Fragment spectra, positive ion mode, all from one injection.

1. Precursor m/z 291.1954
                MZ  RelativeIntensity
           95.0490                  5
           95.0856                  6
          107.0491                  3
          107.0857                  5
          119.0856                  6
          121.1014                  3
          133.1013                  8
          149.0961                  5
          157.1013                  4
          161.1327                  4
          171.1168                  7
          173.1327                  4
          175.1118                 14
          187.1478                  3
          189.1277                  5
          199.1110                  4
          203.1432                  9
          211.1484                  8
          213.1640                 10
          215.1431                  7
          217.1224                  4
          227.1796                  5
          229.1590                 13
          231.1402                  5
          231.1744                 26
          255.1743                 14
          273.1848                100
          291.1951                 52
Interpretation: Ion C18H27O3+, likely [M+H]+ of C18H26O3; structure open. Eluted at 9.1 min.

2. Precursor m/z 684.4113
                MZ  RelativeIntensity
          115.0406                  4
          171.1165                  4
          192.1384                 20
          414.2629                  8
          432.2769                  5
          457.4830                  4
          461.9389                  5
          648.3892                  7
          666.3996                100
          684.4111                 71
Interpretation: Not annotated. Eluted at 9.1 min.

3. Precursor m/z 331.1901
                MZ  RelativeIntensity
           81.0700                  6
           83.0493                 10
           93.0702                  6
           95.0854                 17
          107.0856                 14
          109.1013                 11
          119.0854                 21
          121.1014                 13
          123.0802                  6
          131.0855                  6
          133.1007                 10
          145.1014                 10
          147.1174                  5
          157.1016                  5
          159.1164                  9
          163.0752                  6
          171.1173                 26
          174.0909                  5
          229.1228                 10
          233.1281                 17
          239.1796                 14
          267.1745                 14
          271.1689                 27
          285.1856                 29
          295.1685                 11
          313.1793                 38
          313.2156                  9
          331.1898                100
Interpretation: Ion formula C20H27O4+; adduct and structure open. Eluted at 9.1 min.

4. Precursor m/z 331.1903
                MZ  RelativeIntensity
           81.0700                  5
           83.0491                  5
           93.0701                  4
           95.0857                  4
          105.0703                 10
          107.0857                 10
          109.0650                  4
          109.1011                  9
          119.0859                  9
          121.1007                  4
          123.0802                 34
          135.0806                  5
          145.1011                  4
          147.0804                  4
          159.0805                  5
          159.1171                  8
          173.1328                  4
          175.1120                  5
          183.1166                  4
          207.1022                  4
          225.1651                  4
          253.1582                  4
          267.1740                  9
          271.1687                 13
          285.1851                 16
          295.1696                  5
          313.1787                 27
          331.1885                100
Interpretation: Ion formula C20H27O4+; adduct and structure open. Eluted at 9.0 min.

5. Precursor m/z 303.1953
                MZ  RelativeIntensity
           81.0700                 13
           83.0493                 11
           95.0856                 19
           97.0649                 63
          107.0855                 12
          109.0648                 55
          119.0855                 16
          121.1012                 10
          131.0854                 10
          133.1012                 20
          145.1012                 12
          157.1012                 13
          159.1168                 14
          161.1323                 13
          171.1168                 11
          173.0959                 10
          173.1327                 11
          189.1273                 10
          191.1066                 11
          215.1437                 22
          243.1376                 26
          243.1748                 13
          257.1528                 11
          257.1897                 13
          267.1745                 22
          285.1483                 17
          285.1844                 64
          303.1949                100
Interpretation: Ion formula C19H27O3+; adduct and structure open. Class: Steroids and steroid derivatives. Eluted at 8.9 min.

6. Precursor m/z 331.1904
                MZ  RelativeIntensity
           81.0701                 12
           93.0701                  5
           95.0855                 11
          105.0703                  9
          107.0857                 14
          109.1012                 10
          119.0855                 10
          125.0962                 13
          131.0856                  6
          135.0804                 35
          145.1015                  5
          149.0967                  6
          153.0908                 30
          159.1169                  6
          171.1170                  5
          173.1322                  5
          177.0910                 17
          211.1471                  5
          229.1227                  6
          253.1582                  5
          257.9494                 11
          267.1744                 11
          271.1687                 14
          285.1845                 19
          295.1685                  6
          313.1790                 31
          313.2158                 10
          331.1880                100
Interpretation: Not annotated. Eluted at 8.8 min.

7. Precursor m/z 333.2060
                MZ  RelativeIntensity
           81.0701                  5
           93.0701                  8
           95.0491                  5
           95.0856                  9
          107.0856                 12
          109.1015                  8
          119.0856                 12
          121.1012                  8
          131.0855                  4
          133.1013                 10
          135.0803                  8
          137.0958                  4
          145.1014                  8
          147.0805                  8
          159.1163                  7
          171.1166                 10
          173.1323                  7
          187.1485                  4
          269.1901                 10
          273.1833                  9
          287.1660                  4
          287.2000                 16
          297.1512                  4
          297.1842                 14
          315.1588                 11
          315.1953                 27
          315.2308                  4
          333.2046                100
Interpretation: Ion C20H29O4+, likely [M+H]+ of C20H28O4; structure open. Eluted at 9.1 min.

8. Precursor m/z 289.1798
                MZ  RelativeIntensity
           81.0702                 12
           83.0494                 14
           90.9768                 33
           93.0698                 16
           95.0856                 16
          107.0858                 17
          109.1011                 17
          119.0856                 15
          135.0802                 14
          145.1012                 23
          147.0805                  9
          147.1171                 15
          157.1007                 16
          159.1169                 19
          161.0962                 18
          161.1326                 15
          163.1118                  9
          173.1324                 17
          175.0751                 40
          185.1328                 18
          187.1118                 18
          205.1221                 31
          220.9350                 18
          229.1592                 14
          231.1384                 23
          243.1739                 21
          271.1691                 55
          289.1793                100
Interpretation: Peaks explained: 271.1691 C18H23O2+, 231.1384 C15H19O2+, 205.1221 C13H17O2+, 175.0751 C11H11O2+. Ion formula C18H25O3+; adduct and structure open. Eluted at 9.2 min.
Structure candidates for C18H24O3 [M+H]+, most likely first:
  CC(=O)C=CC=C(C)C=CC1=C(C)C(=O)C(O)CC1(C)C, p=19%
  CC(C=CC1(O)C(C)=C(C2CC2)C(=O)CC1(C)C)=CC=O, p=7%
  none of these, p=74%

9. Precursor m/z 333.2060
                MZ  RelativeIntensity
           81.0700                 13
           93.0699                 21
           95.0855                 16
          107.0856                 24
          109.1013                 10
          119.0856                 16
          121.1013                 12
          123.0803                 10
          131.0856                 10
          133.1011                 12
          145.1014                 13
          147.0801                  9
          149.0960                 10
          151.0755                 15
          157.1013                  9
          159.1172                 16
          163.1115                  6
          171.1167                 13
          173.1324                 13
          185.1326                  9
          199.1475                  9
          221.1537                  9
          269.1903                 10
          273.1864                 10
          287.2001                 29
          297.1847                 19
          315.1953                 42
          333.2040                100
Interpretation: Unassigned. Eluted at 9.3 min.

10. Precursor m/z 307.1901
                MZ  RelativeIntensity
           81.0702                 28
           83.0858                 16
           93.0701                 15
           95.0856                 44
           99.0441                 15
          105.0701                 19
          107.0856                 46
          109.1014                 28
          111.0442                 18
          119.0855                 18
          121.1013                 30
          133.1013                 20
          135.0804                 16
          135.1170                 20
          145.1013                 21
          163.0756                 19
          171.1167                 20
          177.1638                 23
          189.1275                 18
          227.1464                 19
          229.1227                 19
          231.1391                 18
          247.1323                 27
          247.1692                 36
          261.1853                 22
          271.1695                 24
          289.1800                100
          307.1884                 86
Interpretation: No confident match or formula. Eluted at 9.1 min.

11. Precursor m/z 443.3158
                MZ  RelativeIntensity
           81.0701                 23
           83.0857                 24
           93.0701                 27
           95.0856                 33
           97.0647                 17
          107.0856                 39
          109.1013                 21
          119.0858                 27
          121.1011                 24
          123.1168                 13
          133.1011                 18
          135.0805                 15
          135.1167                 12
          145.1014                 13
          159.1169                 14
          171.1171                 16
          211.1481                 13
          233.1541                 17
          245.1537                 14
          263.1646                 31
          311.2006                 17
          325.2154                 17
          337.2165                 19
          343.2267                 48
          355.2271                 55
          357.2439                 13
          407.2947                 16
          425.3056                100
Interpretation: No confident match or formula. Eluted at 9.3 min.

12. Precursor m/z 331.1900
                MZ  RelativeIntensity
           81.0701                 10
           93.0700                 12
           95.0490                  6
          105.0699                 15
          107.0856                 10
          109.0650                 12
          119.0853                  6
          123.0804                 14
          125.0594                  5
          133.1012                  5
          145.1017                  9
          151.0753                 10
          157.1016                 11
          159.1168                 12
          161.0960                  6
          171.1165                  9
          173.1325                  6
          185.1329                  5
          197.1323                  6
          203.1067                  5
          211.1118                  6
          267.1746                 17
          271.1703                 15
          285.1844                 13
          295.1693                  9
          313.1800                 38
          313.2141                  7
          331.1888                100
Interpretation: Ion formula C20H27O4+; adduct and structure open. Eluted at 9.3 min.

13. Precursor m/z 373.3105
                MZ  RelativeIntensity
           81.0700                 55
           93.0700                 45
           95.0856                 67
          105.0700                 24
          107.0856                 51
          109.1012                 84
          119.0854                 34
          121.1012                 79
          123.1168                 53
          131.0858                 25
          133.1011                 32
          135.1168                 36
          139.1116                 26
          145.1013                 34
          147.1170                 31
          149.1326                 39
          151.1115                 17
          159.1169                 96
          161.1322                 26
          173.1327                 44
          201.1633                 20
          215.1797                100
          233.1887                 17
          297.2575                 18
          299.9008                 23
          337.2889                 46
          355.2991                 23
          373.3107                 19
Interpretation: Fragment formulas: 215.1797 C16H23+, 159.1169 C12H15+, 109.1012 C8H13+, 95.0856 C7H11+. Ion formula C25H41O2+; adduct and structure open. Eluted at 9.0 min.

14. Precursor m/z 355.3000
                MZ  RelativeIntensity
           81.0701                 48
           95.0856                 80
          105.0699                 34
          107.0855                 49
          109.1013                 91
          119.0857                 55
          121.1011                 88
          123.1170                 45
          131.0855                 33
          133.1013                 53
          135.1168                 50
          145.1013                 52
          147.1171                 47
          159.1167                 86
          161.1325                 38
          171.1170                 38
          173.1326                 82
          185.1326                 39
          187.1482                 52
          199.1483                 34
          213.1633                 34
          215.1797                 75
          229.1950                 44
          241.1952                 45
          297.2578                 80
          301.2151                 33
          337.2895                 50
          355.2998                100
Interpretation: Peaks explained: 297.2578 C22H33+, 173.1326 C13H17+, 159.1167 C12H15+, 109.1013 C8H13+. Ion formula C25H39O+; adduct and structure open. Eluted at 9.0 min.

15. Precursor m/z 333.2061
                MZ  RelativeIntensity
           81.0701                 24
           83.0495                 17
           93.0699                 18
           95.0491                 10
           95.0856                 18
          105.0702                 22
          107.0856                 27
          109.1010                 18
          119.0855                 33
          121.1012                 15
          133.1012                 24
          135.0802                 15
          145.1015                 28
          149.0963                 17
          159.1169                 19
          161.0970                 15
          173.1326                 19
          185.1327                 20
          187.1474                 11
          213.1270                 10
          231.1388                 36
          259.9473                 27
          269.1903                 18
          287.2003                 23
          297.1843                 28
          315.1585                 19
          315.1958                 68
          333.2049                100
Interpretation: Ion formula C20H29O4+; adduct and structure open. Eluted at 8.8 min.

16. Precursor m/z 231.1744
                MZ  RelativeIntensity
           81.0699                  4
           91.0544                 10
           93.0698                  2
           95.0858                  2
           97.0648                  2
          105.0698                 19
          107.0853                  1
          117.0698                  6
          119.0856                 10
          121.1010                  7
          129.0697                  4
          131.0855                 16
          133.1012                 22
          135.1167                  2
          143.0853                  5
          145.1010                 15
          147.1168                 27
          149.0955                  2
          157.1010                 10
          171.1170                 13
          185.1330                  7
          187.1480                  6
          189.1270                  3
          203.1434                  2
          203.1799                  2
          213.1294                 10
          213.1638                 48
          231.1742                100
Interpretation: Main product ions: 213.1638 C16H21+, 147.1168 C11H15+, 131.0855 C10H11+, 105.0698 C8H9+. Ion formula C16H23O+; adduct and structure open. Eluted at 9.2 min.

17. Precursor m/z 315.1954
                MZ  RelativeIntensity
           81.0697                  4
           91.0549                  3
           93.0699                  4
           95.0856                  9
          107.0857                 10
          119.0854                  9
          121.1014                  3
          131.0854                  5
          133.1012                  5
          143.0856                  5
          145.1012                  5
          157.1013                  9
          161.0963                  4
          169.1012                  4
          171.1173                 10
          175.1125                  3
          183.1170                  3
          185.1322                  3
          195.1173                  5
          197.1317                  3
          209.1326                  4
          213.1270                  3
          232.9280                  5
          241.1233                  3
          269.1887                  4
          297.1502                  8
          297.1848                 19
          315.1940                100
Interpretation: Peaks explained: 297.1848 C20H25O2+, 107.0857 C8H11+. Ion formula C20H27O3+; adduct and structure open. Eluted at 8.9 min.

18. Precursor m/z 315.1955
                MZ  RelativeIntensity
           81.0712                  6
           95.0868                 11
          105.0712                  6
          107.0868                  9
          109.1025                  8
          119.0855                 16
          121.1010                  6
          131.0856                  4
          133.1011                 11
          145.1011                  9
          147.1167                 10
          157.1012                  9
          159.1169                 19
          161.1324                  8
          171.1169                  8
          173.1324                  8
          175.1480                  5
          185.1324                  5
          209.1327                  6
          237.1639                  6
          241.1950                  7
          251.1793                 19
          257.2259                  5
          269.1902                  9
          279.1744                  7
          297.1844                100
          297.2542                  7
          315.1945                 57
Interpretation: Fragment formulas: 297.1844 C20H25O2+, 251.1793 C19H23+, 159.1169 C12H15+, 147.1167 C11H15+, 145.1011 C11H13+, 119.0855 C9H11+. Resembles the [M+H-2H2O]+ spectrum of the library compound (CC1CCC2(CO)C(C(=O)O)=CCCC2C1(C)CCC(CO)CCO, m/z 319.2268); the precursor differs by -H4. Ion formula C20H27O3+. The link is tentative. Eluted at 9.1 min.

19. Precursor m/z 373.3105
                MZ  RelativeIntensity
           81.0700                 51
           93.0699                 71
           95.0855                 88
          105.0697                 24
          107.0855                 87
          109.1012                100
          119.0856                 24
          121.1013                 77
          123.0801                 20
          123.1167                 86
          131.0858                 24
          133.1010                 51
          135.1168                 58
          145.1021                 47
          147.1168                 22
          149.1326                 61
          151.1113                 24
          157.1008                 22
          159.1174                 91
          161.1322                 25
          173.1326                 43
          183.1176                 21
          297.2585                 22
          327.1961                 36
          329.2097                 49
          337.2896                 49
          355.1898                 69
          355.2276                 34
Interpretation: Ion formula C25H41O2+; adduct and structure open. Eluted at 8.8 min.

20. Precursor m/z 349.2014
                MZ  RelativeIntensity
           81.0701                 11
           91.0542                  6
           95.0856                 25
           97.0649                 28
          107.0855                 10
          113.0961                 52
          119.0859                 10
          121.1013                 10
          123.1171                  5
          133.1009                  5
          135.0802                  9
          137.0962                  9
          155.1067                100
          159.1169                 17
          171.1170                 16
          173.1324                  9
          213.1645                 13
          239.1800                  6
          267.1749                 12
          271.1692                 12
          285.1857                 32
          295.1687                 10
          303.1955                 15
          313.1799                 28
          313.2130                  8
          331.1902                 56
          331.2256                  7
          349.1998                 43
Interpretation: Ion formula C20H29O5+; adduct and structure open. Eluted at 8.8 min.

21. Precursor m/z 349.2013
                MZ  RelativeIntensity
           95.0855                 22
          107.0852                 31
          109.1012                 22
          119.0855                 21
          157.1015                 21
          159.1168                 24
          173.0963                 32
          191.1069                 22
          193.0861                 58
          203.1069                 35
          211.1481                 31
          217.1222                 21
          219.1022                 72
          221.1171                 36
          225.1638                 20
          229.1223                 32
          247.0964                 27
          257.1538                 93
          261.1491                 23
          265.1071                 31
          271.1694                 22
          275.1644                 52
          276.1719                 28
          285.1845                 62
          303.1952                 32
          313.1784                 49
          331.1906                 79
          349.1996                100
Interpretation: Assigned ions: 331.1906 C20H27O4+, 257.1538 C17H21O2+, 219.1022 C13H15O3+. Ion formula C20H29O5+; adduct and structure open. Eluted at 8.9 min.

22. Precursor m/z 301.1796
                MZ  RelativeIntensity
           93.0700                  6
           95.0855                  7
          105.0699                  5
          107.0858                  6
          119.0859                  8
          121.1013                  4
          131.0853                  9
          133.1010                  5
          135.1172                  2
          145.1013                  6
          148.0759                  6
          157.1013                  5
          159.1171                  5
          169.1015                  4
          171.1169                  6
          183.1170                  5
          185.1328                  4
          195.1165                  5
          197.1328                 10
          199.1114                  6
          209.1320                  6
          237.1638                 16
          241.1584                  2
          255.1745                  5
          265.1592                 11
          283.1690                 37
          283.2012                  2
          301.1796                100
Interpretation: Peaks explained: 283.1690 C19H23O2+, 265.1592 C19H21O+, 237.1638 C18H21+, 197.1328 C15H17+, 131.0853 C10H11+, 119.0859 C9H11+. Ion formula C19H25O3+; adduct and structure open. Eluted at 9.1 min.

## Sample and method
Source given for the study: environmental samples
MS platform: Q Exactive
Preparation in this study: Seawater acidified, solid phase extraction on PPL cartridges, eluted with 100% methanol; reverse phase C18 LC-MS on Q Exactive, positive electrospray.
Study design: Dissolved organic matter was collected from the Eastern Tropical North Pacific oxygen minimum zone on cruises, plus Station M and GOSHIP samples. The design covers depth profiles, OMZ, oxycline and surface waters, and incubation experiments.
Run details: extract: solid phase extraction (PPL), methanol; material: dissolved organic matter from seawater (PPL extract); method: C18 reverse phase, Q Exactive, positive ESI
Dataset: Lab ETNP 2017 and 2018
Keywords: DOM, marine metabolomes
